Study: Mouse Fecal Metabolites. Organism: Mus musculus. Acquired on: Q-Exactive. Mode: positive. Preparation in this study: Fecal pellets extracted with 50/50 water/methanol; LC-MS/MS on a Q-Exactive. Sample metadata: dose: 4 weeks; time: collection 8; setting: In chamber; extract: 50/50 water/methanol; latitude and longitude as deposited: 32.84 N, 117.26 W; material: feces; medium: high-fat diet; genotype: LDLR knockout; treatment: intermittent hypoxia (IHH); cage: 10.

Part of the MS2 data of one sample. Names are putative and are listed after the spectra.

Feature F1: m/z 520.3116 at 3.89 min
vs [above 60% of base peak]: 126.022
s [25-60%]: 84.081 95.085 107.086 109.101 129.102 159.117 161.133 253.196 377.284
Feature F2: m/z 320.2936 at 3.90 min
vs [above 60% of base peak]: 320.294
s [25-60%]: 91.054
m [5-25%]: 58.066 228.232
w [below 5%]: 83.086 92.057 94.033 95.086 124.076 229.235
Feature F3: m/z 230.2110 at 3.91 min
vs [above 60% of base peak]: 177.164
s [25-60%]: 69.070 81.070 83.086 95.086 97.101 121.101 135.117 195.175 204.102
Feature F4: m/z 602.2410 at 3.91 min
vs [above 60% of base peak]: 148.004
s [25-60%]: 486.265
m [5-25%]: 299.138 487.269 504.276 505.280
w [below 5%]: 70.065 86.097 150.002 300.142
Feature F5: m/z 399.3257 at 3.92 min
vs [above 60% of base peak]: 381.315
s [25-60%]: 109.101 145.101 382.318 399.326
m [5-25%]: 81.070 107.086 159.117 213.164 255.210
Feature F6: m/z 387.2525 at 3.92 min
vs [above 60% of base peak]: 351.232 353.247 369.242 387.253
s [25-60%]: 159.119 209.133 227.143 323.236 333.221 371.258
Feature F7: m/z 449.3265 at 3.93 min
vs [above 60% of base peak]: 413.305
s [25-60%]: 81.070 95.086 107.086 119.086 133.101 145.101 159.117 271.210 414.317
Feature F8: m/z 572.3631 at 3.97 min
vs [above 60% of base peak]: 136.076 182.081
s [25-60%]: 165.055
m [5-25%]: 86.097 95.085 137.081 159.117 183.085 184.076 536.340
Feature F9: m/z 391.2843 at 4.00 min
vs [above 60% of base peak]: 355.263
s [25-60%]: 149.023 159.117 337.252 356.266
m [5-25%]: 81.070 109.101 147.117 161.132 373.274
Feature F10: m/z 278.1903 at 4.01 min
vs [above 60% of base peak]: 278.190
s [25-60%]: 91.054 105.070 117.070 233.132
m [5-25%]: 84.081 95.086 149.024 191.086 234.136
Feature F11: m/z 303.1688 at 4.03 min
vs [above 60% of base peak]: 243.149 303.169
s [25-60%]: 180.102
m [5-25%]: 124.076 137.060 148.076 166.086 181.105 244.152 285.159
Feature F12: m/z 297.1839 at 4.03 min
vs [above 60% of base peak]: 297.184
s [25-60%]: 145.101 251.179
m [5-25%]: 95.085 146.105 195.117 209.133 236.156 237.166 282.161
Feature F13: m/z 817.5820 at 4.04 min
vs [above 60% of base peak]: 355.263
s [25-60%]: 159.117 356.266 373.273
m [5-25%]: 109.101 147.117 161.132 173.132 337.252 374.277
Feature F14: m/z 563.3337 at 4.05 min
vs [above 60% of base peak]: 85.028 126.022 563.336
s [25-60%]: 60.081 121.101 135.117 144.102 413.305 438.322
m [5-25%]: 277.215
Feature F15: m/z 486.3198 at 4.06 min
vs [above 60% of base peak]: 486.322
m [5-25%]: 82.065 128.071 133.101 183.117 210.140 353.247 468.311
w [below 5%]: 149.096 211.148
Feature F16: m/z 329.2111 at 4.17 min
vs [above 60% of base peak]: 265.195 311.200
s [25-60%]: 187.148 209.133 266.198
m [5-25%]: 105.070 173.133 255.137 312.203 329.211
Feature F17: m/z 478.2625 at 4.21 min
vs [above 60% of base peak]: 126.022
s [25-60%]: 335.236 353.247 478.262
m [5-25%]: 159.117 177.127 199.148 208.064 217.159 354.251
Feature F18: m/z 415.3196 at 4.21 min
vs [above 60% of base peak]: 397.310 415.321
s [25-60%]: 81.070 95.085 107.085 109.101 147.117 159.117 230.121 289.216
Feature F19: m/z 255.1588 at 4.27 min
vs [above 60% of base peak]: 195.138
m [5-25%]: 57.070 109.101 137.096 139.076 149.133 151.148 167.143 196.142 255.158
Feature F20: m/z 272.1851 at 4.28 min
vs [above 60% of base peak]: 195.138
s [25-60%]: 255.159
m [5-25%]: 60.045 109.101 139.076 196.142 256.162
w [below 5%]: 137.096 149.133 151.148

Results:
F1 (520.3116): Precursor ion composition C29H46NO5S+; no structure assigned.
Peaks:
- 377.284 = C27H37O+ loss of C2H9NO4S
- 253.196 = C19H25+
- 161.133 = C12H17+
- 159.117 = C12H15+
- 126.022 = C2H8NO3S+
- 109.101 = C8H13+
- 107.086 = C8H11+
- 95.085 = C7H11+
- 84.081 = C5H10N+
F2 (320.2936): C21H38NO+; most likely C21H38NO as [M]+. No structure assigned. Class: Benzene and substituted derivatives. Confidence 0.94.
Chance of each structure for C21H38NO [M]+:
- benzyl-(12-hydroxydodecyl)-dimethylazanium, C[N+](C)(CCCCCCCCCCCCO)Cc1ccccc1, p=49%
- benzyl-(11-hydroxydodecyl)-dimethylazanium, CC(O)CCCCCCCCCC[N+](C)(C)Cc1ccccc1, p=8%
- benzyl-(2-hydroxydodecyl)-dimethylazanium, CCCCCCCCCCC(O)C[N+](C)(C)Cc1ccccc1, p=5%
- something else, p=38%
Peaks:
- 320.294 = C21H38NO+ precursor
- 228.232 = C14H30NO+ loss of C7H8
- 124.076 = C7H10NO+ loss of C14H28
- 91.054 = C7H7+
- 83.086 = C6H11+
- 58.066 = C3H8N+
F3 (230.2110): Ion formula C13H28NO2+; adduct and structure open. Class: Fatty Acyls. Confidence 0.99.
Peaks:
- 195.175 = C13H23O+ loss of H2O + NH3
- 177.164 = C13H21+ loss of 2 H2O + NH3
- 135.117 = C10H15+ loss of C3H13NO2
- 121.101 = C9H13+ loss of C4H15NO2
- 97.101 = C7H13+ loss of C6H15NO2
- 95.086 = C7H11+ loss of C6H17NO2
- 83.086 = C6H11+ loss of C7H17NO2
- 81.070 = C6H9+ loss of C7H19NO2
- 69.070 = C5H9+ loss of C8H19NO2
F4 (602.2410): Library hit: CC(CCC(=O)NCCS(=O)(=O)O)C1CCC2C3CCC4CC(OS(=O)(=O)O)CCC4(C)C3CC(O)C12C; C26H45NO9S2; [M+Na]+. Ambiguous: CC(CCC(=O)NCCS(=O)(=O)O)C1CCC2C3C(O)CC4CC(OS(=O)(=O)O)CCC4(C)C3CCC12C fits too.
Peaks:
- 504.276 = C26H43NNaO5S+ loss of H2O4S
F5 (399.3257): Ion formula C27H43O2+; adduct and structure open. Class: Steroids and steroid derivatives.
Peaks:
- 399.326 = C27H43O2+ precursor
- 381.315 = C27H41O+ loss of H2O
- 255.210 = C19H27+ loss of C8H16O2
- 213.164 = C16H21+ loss of C11H22O2
- 159.117 = C12H15+
- 145.101 = C11H13+
- 109.101 = C8H13+
- 107.086 = C8H11+
- 81.070 = C6H9+
F6 (387.2525): Ion formula C24H35O4+; adduct and structure open. Class: Steroids and steroid derivatives.
Peaks:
- 387.253 = C24H35O4+ precursor
- 369.242 = C24H33O3+ loss of H2O
- 351.232 = C24H31O2+ loss of 2 H2O
- 333.221 = C24H29O+ loss of 3 H2O
- 323.236 = C23H31O+ loss of CH2O2 + H2O
- 227.143 = C16H19O+ loss of C8H16O3
- 209.133 = C16H17+ loss of C8H18O4
F7 (449.3265): Level 3: related to the [M+H-H2O]+ ion of cholic acid, CC(CCC(=O)O)C1CCC2C3C(O)CC4CC(O)CCC4(C)C3CC(O)C12C, with +C3H6O (+58.0419 Da). That gives C27H45O5+. The formula is firmer than the structure.
Peaks:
- 413.305 = C27H41O3+ loss of 2 H2O
- 159.117 = C12H15+
- 145.101 = C11H13+
- 133.101 = C10H13+
- 119.086 = C9H11+
- 107.086 = C8H11+
- 95.086 = C7H11+
- 81.070 = C6H9+
F8 (572.3631): C33H50NO7+; most likely C33H49NO7 as [M+H]+. No structure assigned. Class: Steroids and steroid derivatives.
Peaks:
- 536.340 = C33H46NO5+ loss of 2 H2O
- 184.076 = C12H10NO+
- 182.081 = C9H12NO3+
- 165.055 = C9H9O3+
- 159.117 = C12H15+
- 136.076 = C8H10NO+
- 95.085 = C7H11+
- 86.097 = C5H12N+
F9 (391.2843): C24H39O4+; most likely C24H38O4 as [M+H]+. No structure assigned. Class: Steroids and steroid derivatives.
Chance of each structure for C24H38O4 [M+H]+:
- CC(CCC(=O)O)C1CCC2C3CC(=O)C4CC(O)CCC4(C)C3CCC12C, p=9%
- 3beta,7beta-Dihydroxychol-5-en-24-oic Acid, CC(CCC(=O)O)C1CCC2C3C(O)C=C4CC(O)CCC4(C)C3CCC12C, p=5%
- something else, p=86%
Peaks:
- 373.274 = C24H37O3+ loss of H2O
- 355.263 = C24H35O2+ loss of 2 H2O
- 337.252 = C24H33O+ loss of 3 H2O
- 161.132 = C12H17+
- 159.117 = C12H15+
- 149.023 = C8H5O3+
- 147.117 = C11H15+
- 109.101 = C8H13+
- 81.070 = C6H9+
F10 (278.1903): Ion formula C20H24N+; adduct and structure open. Class: Dibenzocycloheptenes. Confidence 1.00.
Peaks:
- 278.190 = C20H24N+ precursor
- 233.132 = C18H17+ loss of C2H7N
- 191.086 = C15H11+ loss of C5H13N
- 117.070 = C9H9+ loss of C11H15N
- 105.070 = C8H9+ loss of C12H15N
- 95.086 = C7H11+ loss of C13H13N
- 91.054 = C7H7+ loss of C13H17N
- 84.081 = C5H10N+ loss of C15H14
F11 (303.1688): C17H23N2O3+; most likely C17H22N2O3 as [M+H]+. No structure assigned. Class: Tetrapyrroles and derivatives.
Chance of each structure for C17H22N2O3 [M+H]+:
- CCC1=C(C)C(=O)NC1=Cc1[nH]c(C)c(CCC(=O)O)c1C, p=16%
- something else, p=84%
Peaks:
- 303.169 = C17H23N2O3+ precursor
- 285.159 = C17H21N2O2+ loss of H2O
- 243.149 = C15H19N2O+ loss of C2H4O2
- 180.102 = C10H14NO2+ loss of C7H9NO
- 166.086 = C9H12NO2+ loss of C8H11NO
- 148.076 = C9H10NO+ loss of C8H13NO2
- 137.060 = C8H9O2+ loss of C9H14N2O
- 124.076 = C7H10NO+ loss of C10H13NO2
F12 (297.1839): Ion formula C20H25O2+; adduct and structure open. Class: Prenol lipids.
Peaks:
- 297.184 = C20H25O2+ precursor
- 282.161 = C19H22O2+•
- 251.179 = C19H23+ loss of CH2O2
- 236.156 = C18H20+•
- 209.133 = C16H17+ loss of C4H8O2
- 195.117 = C15H15+ loss of C5H10O2
- 145.101 = C11H13+ loss of C9H12O2
- 95.085 = C7H11+
F13 (817.5820): Ion formula C48H81O10+; adduct and structure open. Class: Steroids and steroid derivatives.
Chance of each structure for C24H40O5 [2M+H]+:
- Muricholic acid, CC(CCC(=O)O)C1CCC2C3C(O)C(O)C4CC(O)CCC4(C)C3CCC12C, p=30%
- something else, p=70%
Peaks:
- 373.273 = C24H37O3+
- 355.263 = C24H35O2+
- 337.252 = C24H33O+
- 173.132 = C13H17+
- 161.132 = C12H17+
- 159.117 = C12H15+
- 147.117 = C11H15+
- 109.101 = C8H13+
F14 (563.3337): C27H51N2O8S+; most likely C27H50N2O8S as [M+H]+. No structure assigned.
Chance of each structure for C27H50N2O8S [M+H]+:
- C[N+](C)(C)CC(CC(=O)[O-])OC(=O)CCCCCCCC=CCCCCCCCC(=O)NCCS(=O)(=O)O (in silico), p=19%
- something else, p=81%
Peaks:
- 563.336 = C27H51N2O8S+ precursor
- 438.322 = C25H44NO5+ loss of C2H7NO3S
- 277.215 = C18H29O2+
- 144.102 = C7H14NO2+
- 135.117 = C10H15+
- 126.022 = C2H8NO3S+
- 121.101 = C9H13+
- 85.028 = C4H5O2+
- 60.081 = C3H10N+
F15 (486.3198): Ion formula C29H44NO5+; adduct and structure open. Confidence 0.98.
Peaks:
- 486.322 = C29H44NO5+ precursor
- 468.311 = C29H42NO4+ loss of H2O
- 353.247 = C24H33O2+ loss of C5H11NO3
- 211.148 = C16H19+
- 210.140 = C16H18+•
- 183.117 = C14H15+
- 149.096 = C10H13O+
- 133.101 = C10H13+
- 128.071 = C6H10NO2+
- 82.065 = C5H8N+
F16 (329.2111): Ion formula C21H29O3+; adduct and structure open. Confidence 1.00.
Peaks:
- 329.211 = C21H29O3+ precursor
- 311.200 = C21H27O2+ loss of H2O
- 265.195 = C20H25+ loss of CH2O2 + H2O
- 255.137 = C17H19O2+ loss of C4H10O
- 209.133 = C16H17+ loss of C5H12O3
- 187.148 = C14H19+ loss of C7H10O3
- 173.133 = C13H17+ loss of C8H12O3
- 105.070 = C8H9+
F17 (478.2625): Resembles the [M+H]+ spectrum of a known compound (CC(CCC(=O)NCCS(=O)(=O)O)C1CCC2C3C=CC4CC(=O)CCC4(C)C3CC(O)C12C, m/z 496.2727); the precursor differs by -H2O. That gives C26H40NO5S+. The scaffold is a hypothesis.
Peaks:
- 478.262 = C26H40NO5S+ precursor
- 353.247 = C24H33O2+ loss of C2H7NO3S
- 335.236 = C24H31O+ loss of C2H9NO4S
- 208.064 = C7H14NO4S+
- 199.148 = C15H19+
- 159.117 = C12H15+
- 126.022 = C2H8NO3S+
F18 (415.3196): Ion formula C27H43O3+; adduct and structure open. Confidence 1.00.
Peaks:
- 415.321 = C27H43O3+ precursor
- 397.310 = C27H41O2+ loss of H2O
- 289.216 = C19H29O2+ loss of C8H14O
- 159.117 = C12H15+
- 147.117 = C11H15+
- 109.101 = C8H13+
- 107.085 = C8H11+
- 95.085 = C7H11+
- 81.070 = C6H9+
F19 (255.1588): C14H23O4+; most likely C14H22O4 as [M+H]+. No structure assigned.
Peaks:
- 255.158 = C14H23O4+ precursor
- 195.138 = C12H19O2+ loss of C2H4O2
- 167.143 = C11H19O+ loss of C3H4O3
- 151.148 = C11H19+ loss of C3H4O4
- 149.133 = C11H17+ loss of C3H6O4
- 139.076 = C8H11O2+ loss of C6H12O2
- 137.096 = C9H13O+ loss of C5H10O3
- 109.101 = C8H13+ loss of C6H10O4
- 57.070 = C4H9+ loss of C10H14O4
F20 (272.1851): Ion formula C14H26NO4+; adduct and structure open.
Peaks:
- 255.159 = C14H23O4+ loss of NH3
- 195.138 = C12H19O2+ loss of C2H7NO2
- 151.148 = C11H19+ loss of C3H7NO4
- 149.133 = C11H17+ loss of C3H9NO4
- 139.076 = C8H11O2+ loss of C6H15NO2
- 109.101 = C8H13+ loss of C6H13NO4
